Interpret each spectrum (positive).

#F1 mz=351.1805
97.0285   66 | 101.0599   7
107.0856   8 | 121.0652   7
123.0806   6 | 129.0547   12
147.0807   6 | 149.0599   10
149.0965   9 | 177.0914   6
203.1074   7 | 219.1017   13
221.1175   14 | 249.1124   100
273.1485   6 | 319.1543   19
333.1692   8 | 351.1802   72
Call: Ion formula C19H27O6+; adduct and structure open. (p = 1.00). Retention 7.3 min.
Assigned peaks: 351.1802 = precursor; 333.1692 = C19H25O5+ (loss of H2O); 319.1543 = C18H23O5+ (loss of CH4O); 273.1485 = C17H21O3+ (loss of C2H6O3); 249.1124 = C14H17O4+; 221.1175 = C13H17O3+; 219.1017 = C13H15O3+; 203.1074 = C13H15O2+; 177.0914 = C11H13O2+; 149.0965 = C10H13O+; 149.0599 = C9H9O2+; 147.0807 = C10H11O+; 129.0547 = C6H9O3+; 123.0806 = C8H11O+; 121.0652 = C8H9O+; 107.0856 = C8H11+; 101.0599 = C5H9O2+; 97.0285 = C5H5O2+

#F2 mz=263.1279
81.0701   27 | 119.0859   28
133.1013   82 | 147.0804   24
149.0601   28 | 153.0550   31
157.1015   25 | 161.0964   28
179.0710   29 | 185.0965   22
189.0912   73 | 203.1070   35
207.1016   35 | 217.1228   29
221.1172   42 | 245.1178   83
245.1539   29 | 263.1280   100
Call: Ion formula C15H19O4+; adduct and structure open. (p = 1.00). Retention 7.3 min.
Assigned peaks: 263.1280 = precursor; 245.1178 = C15H17O3+ (loss of H2O); 221.1172 = C13H17O3+ (loss of C2H2O); 217.1228 = C14H17O2+ (loss of CH2O2); 207.1016 = C12H15O3+ (loss of C3H4O); 203.1070 = C13H15O2+ (loss of C2H4O2); 189.0912 = C12H13O2+ (loss of C3H6O2); 185.0965 = C13H13O+ (loss of C2H6O3); 179.0710 = C10H11O3+ (loss of C5H8O); 161.0964 = C11H13O+; 157.1015 = C12H13+; 153.0550 = C8H9O3+; 149.0601 = C9H9O2+; 147.0804 = C10H11O+; 133.1013 = C10H13+; 119.0859 = C9H11+; 81.0701 = C6H9+

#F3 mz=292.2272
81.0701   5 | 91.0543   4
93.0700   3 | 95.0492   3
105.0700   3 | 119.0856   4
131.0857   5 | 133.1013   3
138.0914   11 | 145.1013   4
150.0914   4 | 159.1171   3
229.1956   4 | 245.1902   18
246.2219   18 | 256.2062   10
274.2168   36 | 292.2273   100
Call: Ion formula C18H30NO2+; adduct and structure open. (p = 1.00). Retention 7.3 min.
Assigned peaks: 292.2273 = precursor; 274.2168 = C18H28NO+ (loss of H2O); 256.2062 = C18H26N+ (loss of 2 H2O); 246.2219 = C17H28N+ (loss of CH2O2); 245.1902 = C17H25O+ (loss of CH5NO); 229.1956 = C17H25+ (loss of CH5NO2); 159.1171 = C12H15+; 150.0914 = C9H12NO+; 145.1013 = C11H13+; 138.0914 = C8H12NO+; 133.1013 = C10H13+; 131.0857 = C10H11+; 119.0856 = C9H11+; 105.0700 = C8H9+; 95.0492 = C6H7O+; 93.0700 = C7H9+; 91.0543 = C7H7+; 81.0701 = C6H9+

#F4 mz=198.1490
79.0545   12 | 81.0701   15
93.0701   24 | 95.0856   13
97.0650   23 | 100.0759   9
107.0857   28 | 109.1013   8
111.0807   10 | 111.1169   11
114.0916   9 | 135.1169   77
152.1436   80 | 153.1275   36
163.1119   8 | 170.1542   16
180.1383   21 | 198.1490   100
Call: Ion formula C11H20NO2+; adduct and structure open. (p = 1.00). Retention 7.3 min.
Assigned peaks: 198.1490 = precursor; 180.1383 = C11H18NO+ (loss of H2O); 170.1542 = C10H20NO+ (loss of CO); 163.1119 = C11H15O+ (loss of H2O + NH3); 153.1275 = C10H17O+ (loss of CH3NO); 152.1436 = C10H18N+ (loss of CH2O2); 135.1169 = C10H15+ (loss of CH5NO2); 114.0916 = C6H12NO+ (loss of C5H8O); 111.1169 = C8H15+ (loss of C3H5NO2); 111.0807 = C7H11O+ (loss of C4H9NO); 109.1013 = C8H13+ (loss of C3H7NO2); 107.0857 = C8H11+ (loss of C3H9NO2); 100.0759 = C5H10NO+ (loss of C6H10O); 97.0650 = C6H9O+; 95.0856 = C7H11+; 93.0701 = C7H9+; 81.0701 = C6H9+; 79.0545 = C6H7+

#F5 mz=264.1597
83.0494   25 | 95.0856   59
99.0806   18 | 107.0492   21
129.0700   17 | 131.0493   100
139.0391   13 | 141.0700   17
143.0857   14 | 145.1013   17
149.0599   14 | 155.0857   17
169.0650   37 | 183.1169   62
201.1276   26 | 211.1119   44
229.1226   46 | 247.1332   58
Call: Ion C15H22NO3+, likely [M+NH4]+ of C15H18O3; structure open. (p = 0.97). Retention 7.3 min.
Assigned peaks: 247.1332 = C15H19O3+ (loss of NH3); 229.1226 = C15H17O2+ (loss of H2O + NH3); 211.1119 = C15H15O+ (loss of 2 H2O + NH3); 201.1276 = C14H17O+ (loss of CH5NO2); 183.1169 = C14H15+ (loss of CH7NO3); 169.0650 = C12H9O+ (loss of C3H13NO2); 155.0857 = C12H11+; 149.0599 = C9H9O2+; 145.1013 = C11H13+; 143.0857 = C11H11+; 141.0700 = C11H9+; 139.0391 = C7H7O3+; 131.0493 = C9H7O+; 129.0700 = C10H9+; 107.0492 = C7H7O+; 99.0806 = C6H11O+; 95.0856 = C7H11+; 83.0494 = C5H7O+

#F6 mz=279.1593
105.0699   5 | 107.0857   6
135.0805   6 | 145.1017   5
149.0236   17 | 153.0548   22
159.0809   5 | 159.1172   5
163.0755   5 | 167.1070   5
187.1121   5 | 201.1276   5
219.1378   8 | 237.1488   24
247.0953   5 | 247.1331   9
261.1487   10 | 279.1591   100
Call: Ion formula C16H23O4+; adduct and structure open. (p = 0.99). Retention 7.3 min.
Assigned peaks: 279.1591 = precursor; 261.1487 = C16H21O3+ (loss of H2O); 247.1331 = C15H19O3+ (loss of CH4O); 237.1488 = C14H21O3+ (loss of C2H2O); 219.1378 = C14H19O2+ (loss of C2H4O2); 201.1276 = C14H17O+ (loss of C2H6O3); 187.1121 = C13H15O+ (loss of C3H8O3); 167.1070 = C10H15O2+; 163.0755 = C10H11O2+; 159.1172 = C12H15+; 159.0809 = C11H11O+; 153.0548 = C8H9O3+; 149.0236 = C8H5O3+; 145.1017 = C11H13+; 135.0805 = C9H11O+; 107.0857 = C8H11+; 105.0699 = C8H9+

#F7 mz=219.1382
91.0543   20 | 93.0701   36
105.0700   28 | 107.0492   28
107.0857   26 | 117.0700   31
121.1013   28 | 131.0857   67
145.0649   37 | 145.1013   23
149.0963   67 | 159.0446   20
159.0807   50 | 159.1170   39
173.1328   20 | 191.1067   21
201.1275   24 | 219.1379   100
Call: Ion formula C14H19O2+; adduct and structure open. (p = 1.00). Retention 7.4 min.
Assigned peaks: 219.1379 = precursor; 201.1275 = C14H17O+ (loss of H2O); 191.1067 = C12H15O2+ (loss of C2H4); 173.1328 = C13H17+ (loss of CH2O2); 159.1170 = C12H15+ (loss of C2H4O2); 159.0807 = C11H11O+ (loss of C3H8O); 149.0963 = C10H13O+ (loss of C4H6O); 145.1013 = C11H13+ (loss of C3H6O2); 145.0649 = C10H9O+ (loss of C4H10O); 131.0857 = C10H11+ (loss of C4H8O2); 121.1013 = C9H13+ (loss of C5H6O2); 117.0700 = C9H9+; 107.0857 = C8H11+; 107.0492 = C7H7O+; 105.0700 = C8H9+; 93.0701 = C7H9+; 91.0543 = C7H7+

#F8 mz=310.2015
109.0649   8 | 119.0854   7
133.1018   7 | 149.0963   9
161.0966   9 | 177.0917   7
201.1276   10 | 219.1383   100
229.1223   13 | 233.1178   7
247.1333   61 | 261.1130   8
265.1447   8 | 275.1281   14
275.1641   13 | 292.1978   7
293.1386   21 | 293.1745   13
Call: Ion C17H28NO4+, likely [M+NH4]+ of C17H24O4; structure open. (p = 0.98). Retention 7.4 min.
Assigned peaks: 293.1745 = C17H25O4+ (loss of NH3); 275.1641 = C17H23O3+ (loss of H2O + NH3); 265.1447 = C15H21O4+ (loss of C2H7N); 247.1333 = C15H19O3+ (loss of C2H9NO); 233.1178 = C14H17O3+ (loss of C3H11NO); 229.1223 = C15H17O2+ (loss of C2H11NO2); 219.1383 = C14H19O2+ (loss of C3H9NO2); 201.1276 = C14H17O+; 177.0917 = C11H13O2+; 161.0966 = C11H13O+; 149.0963 = C10H13O+; 133.1018 = C10H13+; 119.0854 = C9H11+; 109.0649 = C7H9O+

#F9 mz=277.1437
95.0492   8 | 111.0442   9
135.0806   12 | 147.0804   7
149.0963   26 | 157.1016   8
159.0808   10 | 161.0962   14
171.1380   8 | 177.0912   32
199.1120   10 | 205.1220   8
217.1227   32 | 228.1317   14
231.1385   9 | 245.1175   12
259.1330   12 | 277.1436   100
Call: Ion formula C16H21O4+; adduct and structure open. (p = 0.99). Retention 7.4 min.
Assigned peaks: 277.1436 = precursor; 259.1330 = C16H19O3+ (loss of H2O); 245.1175 = C15H17O3+ (loss of CH4O); 231.1385 = C15H19O2+ (loss of CH2O2); 217.1227 = C14H17O2+ (loss of C2H4O2); 205.1220 = C13H17O2+ (loss of C3H4O2); 199.1120 = C14H15O+ (loss of C2H6O3); 177.0912 = C11H13O2+; 161.0962 = C11H13O+; 159.0808 = C11H11O+; 157.1016 = C12H13+; 149.0963 = C10H13O+; 147.0804 = C10H11O+; 135.0806 = C9H11O+; 111.0442 = C6H7O2+; 95.0492 = C6H7O+

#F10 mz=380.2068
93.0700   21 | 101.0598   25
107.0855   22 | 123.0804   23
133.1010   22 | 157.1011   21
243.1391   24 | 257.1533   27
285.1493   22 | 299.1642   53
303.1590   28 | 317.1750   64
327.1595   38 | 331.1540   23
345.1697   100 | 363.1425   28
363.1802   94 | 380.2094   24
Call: Ion C20H30NO6+, likely [M+NH4]+ of C20H26O6; structure open. (p = 0.95). Retention 7.4 min.
Assigned peaks: 380.2094 = precursor; 363.1802 = C20H27O6+ (loss of NH3); 345.1697 = C20H25O5+ (loss of H2O + NH3); 331.1540 = C19H23O5+ (loss of CH7NO); 327.1595 = C20H23O4+ (loss of 2 H2O + NH3); 317.1750 = C19H25O4+ (loss of CH5NO2); 303.1590 = C18H23O4+ (loss of C2H7NO2); 299.1642 = C19H23O3+ (loss of CH7NO3); 285.1493 = C18H21O3+ (loss of C2H9NO3); 257.1533 = C17H21O2+; 243.1391 = C16H19O2+; 157.1011 = C12H13+; 133.1010 = C10H13+; 123.0804 = C8H11O+; 107.0855 = C8H11+; 101.0598 = C5H9O2+; 93.0700 = C7H9+

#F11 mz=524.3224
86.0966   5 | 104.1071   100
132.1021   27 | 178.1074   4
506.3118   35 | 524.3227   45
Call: Best ion formula, uncertain: C28H46NO8+. (p = 0.84). Retention 7.4 min.
Assigned peaks: 524.3227 = precursor; 506.3118 = C28H44NO7+ (loss of H2O); 178.1074 = C7H16NO4+; 132.1021 = C6H14NO2+; 104.1071 = C5H14NO+; 86.0966 = C5H12N+

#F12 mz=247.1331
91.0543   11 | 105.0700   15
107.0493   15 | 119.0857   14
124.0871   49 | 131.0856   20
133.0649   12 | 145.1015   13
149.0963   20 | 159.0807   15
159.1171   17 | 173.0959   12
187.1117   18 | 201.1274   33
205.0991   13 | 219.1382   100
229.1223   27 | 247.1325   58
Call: Ion formula C15H19O3+; adduct and structure open. (p = 1.00). Retention 7.4 min.
Assigned peaks: 247.1325 = precursor; 229.1223 = C15H17O2+ (loss of H2O); 219.1382 = C14H19O2+ (loss of CO); 201.1274 = C14H17O+ (loss of CH2O2); 187.1117 = C13H15O+ (loss of C2H4O2); 173.0959 = C12H13O+ (loss of C3H6O2); 159.1171 = C12H15+ (loss of C3H4O3); 159.0807 = C11H11O+ (loss of C4H8O2); 149.0963 = C10H13O+ (loss of C5H6O2); 145.1015 = C11H13+; 133.0649 = C9H9O+; 131.0856 = C10H11+; 119.0857 = C9H11+; 107.0493 = C7H7O+; 105.0700 = C8H9+; 91.0543 = C7H7+

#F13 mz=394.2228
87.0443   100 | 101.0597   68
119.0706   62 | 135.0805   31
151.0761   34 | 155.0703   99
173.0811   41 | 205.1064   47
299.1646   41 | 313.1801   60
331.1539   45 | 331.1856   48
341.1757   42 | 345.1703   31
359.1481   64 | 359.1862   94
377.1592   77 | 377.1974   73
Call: Ion C21H32NO6+, likely [M+NH4]+ of C21H28O6; structure open. (p = 0.97). Retention 7.4 min.
Assigned peaks: 377.1974 = C21H29O6+ (loss of NH3); 359.1862 = C21H27O5+ (loss of H2O + NH3); 345.1703 = C20H25O5+ (loss of CH7NO); 341.1757 = C21H25O4+ (loss of 2 H2O + NH3); 331.1539 = C19H23O5+ (loss of C2H9NO); 313.1801 = C20H25O3+ (loss of CH7NO3); 299.1646 = C19H23O3+ (loss of C2H9NO3); 205.1064 = C9H17O5+; 173.0811 = C8H13O4+; 155.0703 = C8H11O3+; 151.0761 = C9H11O2+; 135.0805 = C9H11O+; 119.0706 = C5H11O3+; 101.0597 = C5H9O2+; 87.0443 = C4H7O2+

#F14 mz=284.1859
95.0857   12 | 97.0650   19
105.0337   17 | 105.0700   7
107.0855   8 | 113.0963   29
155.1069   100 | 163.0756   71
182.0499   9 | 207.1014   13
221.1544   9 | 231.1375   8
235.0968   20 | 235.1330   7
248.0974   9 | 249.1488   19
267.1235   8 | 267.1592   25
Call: Ion C15H26NO4+, likely [M+NH4]+ of C15H22O4; structure open. (p = 0.92). Retention 7.4 min.
Assigned peaks: 267.1592 = C15H23O4+ (loss of NH3); 249.1488 = C15H21O3+ (loss of H2O + NH3); 235.1330 = C14H19O3+ (loss of CH7NO); 231.1375 = C15H19O2+ (loss of 2 H2O + NH3); 221.1544 = C14H21O2+ (loss of CH5NO2); 207.1014 = C12H15O3+ (loss of C3H11NO); 155.1069 = C9H15O2+; 113.0963 = C7H13O+; 107.0855 = C8H11+; 105.0700 = C8H9+; 105.0337 = C7H5O+; 97.0650 = C6H9O+; 95.0857 = C7H11+

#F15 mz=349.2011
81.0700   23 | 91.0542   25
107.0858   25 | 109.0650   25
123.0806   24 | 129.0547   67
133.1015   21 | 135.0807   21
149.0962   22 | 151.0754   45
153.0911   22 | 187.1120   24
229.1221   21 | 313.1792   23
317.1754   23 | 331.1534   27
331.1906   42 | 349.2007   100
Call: Ion formula C20H29O5+; adduct and structure open. (p = 0.99). Retention 7.4 min.
Assigned peaks: 349.2007 = precursor; 331.1906 = C20H27O4+ (loss of H2O); 317.1754 = C19H25O4+ (loss of CH4O); 313.1792 = C20H25O3+ (loss of 2 H2O); 229.1221 = C15H17O2+; 187.1120 = C13H15O+; 153.0911 = C9H13O2+; 151.0754 = C9H11O2+; 149.0962 = C10H13O+; 135.0807 = C9H11O+; 133.1015 = C10H13+; 129.0547 = C6H9O3+; 123.0806 = C8H11O+; 109.0650 = C7H9O+; 107.0858 = C8H11+; 91.0542 = C7H7+; 81.0700 = C6H9+

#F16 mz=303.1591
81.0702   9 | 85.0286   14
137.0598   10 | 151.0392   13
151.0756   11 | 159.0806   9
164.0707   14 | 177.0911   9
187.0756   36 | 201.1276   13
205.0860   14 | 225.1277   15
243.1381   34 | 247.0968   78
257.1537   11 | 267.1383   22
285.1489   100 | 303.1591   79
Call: Ion formula C18H23O4+; adduct and structure open. (p = 1.00). Retention 7.5 min.
Assigned peaks: 303.1591 = precursor; 285.1489 = C18H21O3+ (loss of H2O); 267.1383 = C18H19O2+ (loss of 2 H2O); 257.1537 = C17H21O2+ (loss of CH2O2); 247.0968 = C14H15O4+ (loss of C4H8); 243.1381 = C16H19O2+ (loss of C2H4O2); 225.1277 = C16H17O+ (loss of C2H6O3); 205.0860 = C12H13O3+ (loss of C6H10O); 201.1276 = C14H17O+; 187.0756 = C12H11O2+; 177.0911 = C11H13O2+; 159.0806 = C11H11O+; 151.0756 = C9H11O2+; 151.0392 = C8H7O3+; 137.0598 = C8H9O2+; 85.0286 = C4H5O2+; 81.0702 = C6H9+

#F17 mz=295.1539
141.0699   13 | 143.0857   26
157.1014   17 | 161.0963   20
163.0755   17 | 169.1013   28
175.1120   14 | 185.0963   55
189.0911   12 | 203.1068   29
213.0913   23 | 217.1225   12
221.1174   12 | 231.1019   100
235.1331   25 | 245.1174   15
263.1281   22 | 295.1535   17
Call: Ion C16H23O5+, likely [M+H]+ of C16H22O5; structure open. (p = 0.89). Retention 7.5 min.
Assigned peaks: 295.1535 = precursor; 263.1281 = C15H19O4+ (loss of CH4O); 245.1174 = C15H17O3+ (loss of CH6O2); 235.1331 = C14H19O3+ (loss of C2H4O2); 231.1019 = C14H15O3+ (loss of C2H8O2); 221.1174 = C13H17O3+ (loss of C3H6O2); 217.1225 = C14H17O2+ (loss of C2H6O3); 213.0913 = C14H13O2+ (loss of C2H10O3); 203.1068 = C13H15O2+ (loss of C3H8O3); 189.0911 = C12H13O2+; 185.0963 = C13H13O+; 175.1120 = C12H15O+; 169.1013 = C13H13+; 163.0755 = C10H11O2+; 161.0963 = C11H13O+; 157.1014 = C12H13+; 143.0857 = C11H11+; 141.0699 = C11H9+

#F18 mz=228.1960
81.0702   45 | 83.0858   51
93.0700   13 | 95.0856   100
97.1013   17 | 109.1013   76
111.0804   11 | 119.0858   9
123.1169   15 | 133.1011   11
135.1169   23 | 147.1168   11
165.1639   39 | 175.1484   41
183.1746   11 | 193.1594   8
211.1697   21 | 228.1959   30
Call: Ion formula C13H26NO2+; adduct and structure open. Class: Fatty Acyls. (p = 1.00). Retention 7.5 min.
Assigned peaks: 228.1959 = precursor; 211.1697 = C13H23O2+ (loss of NH3); 193.1594 = C13H21O+ (loss of H2O + NH3); 183.1746 = C12H23O+ (loss of CH3NO); 175.1484 = C13H19+ (loss of 2 H2O + NH3); 165.1639 = C12H21+ (loss of CH5NO2); 147.1168 = C11H15+ (loss of C2H11NO2); 135.1169 = C10H15+ (loss of C3H11NO2); 133.1011 = C10H13+ (loss of C3H13NO2); 123.1169 = C9H15+; 119.0858 = C9H11+; 111.0804 = C7H11O+; 109.1013 = C8H13+; 97.1013 = C7H13+; 95.0856 = C7H11+; 93.0700 = C7H9+; 83.0858 = C6H11+; 81.0702 = C6H9+

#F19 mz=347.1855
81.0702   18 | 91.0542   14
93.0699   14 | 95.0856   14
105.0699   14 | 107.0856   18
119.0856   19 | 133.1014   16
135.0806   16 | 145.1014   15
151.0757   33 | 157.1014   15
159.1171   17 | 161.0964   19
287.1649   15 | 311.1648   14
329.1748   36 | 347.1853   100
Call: Ion formula C20H27O5+; adduct and structure open. (p = 0.99). Retention 7.5 min.
Assigned peaks: 347.1853 = precursor; 329.1748 = C20H25O4+ (loss of H2O); 311.1648 = C20H23O3+ (loss of 2 H2O); 287.1649 = C18H23O3+ (loss of C2H4O2); 161.0964 = C11H13O+; 159.1171 = C12H15+; 157.1014 = C12H13+; 151.0757 = C9H11O2+; 145.1014 = C11H13+; 135.0806 = C9H11O+; 133.1014 = C10H13+; 119.0856 = C9H11+; 107.0856 = C8H11+; 105.0699 = C8H9+; 95.0856 = C7H11+; 93.0699 = C7H9+; 91.0542 = C7H7+; 81.0702 = C6H9+

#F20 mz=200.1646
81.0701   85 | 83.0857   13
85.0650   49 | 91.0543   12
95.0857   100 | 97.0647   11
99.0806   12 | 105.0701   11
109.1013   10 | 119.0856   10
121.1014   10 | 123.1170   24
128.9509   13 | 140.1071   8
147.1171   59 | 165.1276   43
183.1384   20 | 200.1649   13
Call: Ion formula C11H22NO2+; adduct and structure open. (p = 0.96). Retention 7.6 min.
Assigned peaks: 200.1649 = precursor; 183.1384 = C11H19O2+ (loss of NH3); 165.1276 = C11H17O+ (loss of H2O + NH3); 147.1171 = C11H15+ (loss of 2 H2O + NH3); 140.1071 = C8H14NO+ (loss of C3H8O); 123.1170 = C9H15+ (loss of C2H7NO2); 121.1014 = C9H13+ (loss of C2H9NO2); 119.0856 = C9H11+ (loss of C2H11NO2); 109.1013 = C8H13+ (loss of C3H9NO2); 105.0701 = C8H9+ (loss of C3H13NO2); 99.0806 = C6H11O+; 97.0647 = C6H9O+; 95.0857 = C7H11+; 91.0543 = C7H7+; 85.0650 = C5H9O+; 83.0857 = C6H11+; 81.0701 = C6H9+

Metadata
Source given for the study: Ocean Environmental Samples
Instrument: Q Exactive
Run details: method: Q Exactive
Data set: 220420 EcoHABMBARI0421 EnvMetabOrbi
Accession: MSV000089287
